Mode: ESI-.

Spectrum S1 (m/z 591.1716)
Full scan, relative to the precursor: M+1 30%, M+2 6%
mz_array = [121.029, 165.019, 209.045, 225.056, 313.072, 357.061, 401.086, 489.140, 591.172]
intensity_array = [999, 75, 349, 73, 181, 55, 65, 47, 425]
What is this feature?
Likely formula C28H32O14 ([M-H]-, ion C28H31O14-). (p = 0.91). It comes off at 11.7 min. CE 30.
Assigned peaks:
  121.029: C7H5O2-
  165.019: C8H5O4-
  209.045: C10H9O5-
  225.056: C14H9O3-
  313.072: C17H13O6-
  357.061: C18H13O8-
  489.140: C24H25O11-
  591.172: precursor

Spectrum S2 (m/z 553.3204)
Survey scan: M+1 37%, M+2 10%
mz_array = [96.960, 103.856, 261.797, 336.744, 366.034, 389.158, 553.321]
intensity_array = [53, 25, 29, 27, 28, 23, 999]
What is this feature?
No confident match or formula. It comes off at 11.7 min. CE 30.

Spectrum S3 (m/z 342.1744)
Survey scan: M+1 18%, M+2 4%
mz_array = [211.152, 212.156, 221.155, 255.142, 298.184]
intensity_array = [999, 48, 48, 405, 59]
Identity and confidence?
Likely formula C17H29NO4S ([M-H]-, ion C17H28NO4S-). (p = 0.96). It comes off at 11.8 min. CE 30.
Assigned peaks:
  211.152: C13H23S-
  221.155: C14H21O2-
  255.142: C14H23O2S- (C3H5NO2 lost)
  298.184: C16H28NO2S- (CO2 lost)

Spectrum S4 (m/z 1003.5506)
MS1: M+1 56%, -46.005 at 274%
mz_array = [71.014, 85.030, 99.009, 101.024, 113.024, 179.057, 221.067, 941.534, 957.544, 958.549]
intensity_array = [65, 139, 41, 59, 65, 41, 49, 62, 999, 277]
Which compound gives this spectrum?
Tentative composition C50H83O20-. (p = 0.81). It comes off at 11.8 min. CE 30.
Assigned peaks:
  71.014: C3H3O2-
  85.030: C4H5O2-
  99.009: C4H3O3-
  101.024: C4H5O3-
  113.024: C5H5O3-
  179.057: C6H11O6-
  221.067: C8H13O7-
  957.544: C49H81O18- (CH2O2 lost)

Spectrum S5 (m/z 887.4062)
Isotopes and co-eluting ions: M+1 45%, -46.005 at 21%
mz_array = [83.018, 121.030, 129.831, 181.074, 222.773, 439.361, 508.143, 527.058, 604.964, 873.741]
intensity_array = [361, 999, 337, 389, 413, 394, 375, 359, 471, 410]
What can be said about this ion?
Unassigned. It comes off at 11.8 min. CE 30.

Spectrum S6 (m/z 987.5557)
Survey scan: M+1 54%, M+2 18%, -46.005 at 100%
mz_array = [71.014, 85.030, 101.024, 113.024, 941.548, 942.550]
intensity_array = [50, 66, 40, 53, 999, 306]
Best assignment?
Level 3: related to the [M+HCOO]- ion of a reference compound, CC1OC(OC2C(OC3C(OC4CCC5(C)C(CCC6(C)C5CC=C5C7CC(C)(C)CC(O)C7(C)CCC56C)C4(C)C)OC(C(=O)O)C(O)C3O)OC(CO)C(O)C2O)C(O)C(O)C1O, with +CH4 (+16.0313 Da). Likely C49H82O17, observed as [M+HCOO]-. The formula is firmer than the structure. It comes off at 11.8 min. CE 30.
Assigned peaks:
  85.030: C4H5O2-
  101.024: C4H5O3-
  113.024: C5H5O3-
  941.548: C49H81O17- (CH2O2 lost)

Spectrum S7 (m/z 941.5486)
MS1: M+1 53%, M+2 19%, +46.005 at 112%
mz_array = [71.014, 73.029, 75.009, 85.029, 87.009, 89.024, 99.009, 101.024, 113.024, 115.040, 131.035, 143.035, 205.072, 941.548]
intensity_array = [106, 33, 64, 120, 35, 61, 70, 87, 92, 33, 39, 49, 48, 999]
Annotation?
Likely formula C49H82O17 ([M-H]-, ion C49H81O17-). (p = 0.96). It comes off at 11.8 min. CE 30.
Assigned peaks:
  71.014: C3H3O2-
  73.029: C3H5O2-
  75.009: C2H3O3-
  85.029: C4H5O2-
  87.009: C3H3O3-
  89.024: C3H5O3-
  99.009: C4H3O3-
  101.024: C4H5O3-
  113.024: C5H5O3-
  115.040: C5H7O3-
  131.035: C5H7O4-
  143.035: C6H7O4-
  205.072: C8H13O6-
  941.548: precursor

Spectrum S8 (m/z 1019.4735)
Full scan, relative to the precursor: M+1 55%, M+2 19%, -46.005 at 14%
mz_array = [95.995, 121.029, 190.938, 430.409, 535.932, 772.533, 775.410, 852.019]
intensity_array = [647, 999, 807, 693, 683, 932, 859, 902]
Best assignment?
Unknown. It comes off at 11.8 min. CE 30.

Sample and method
Mass spectrometer: Thermo Scientific Q Exactive Plus
Accession: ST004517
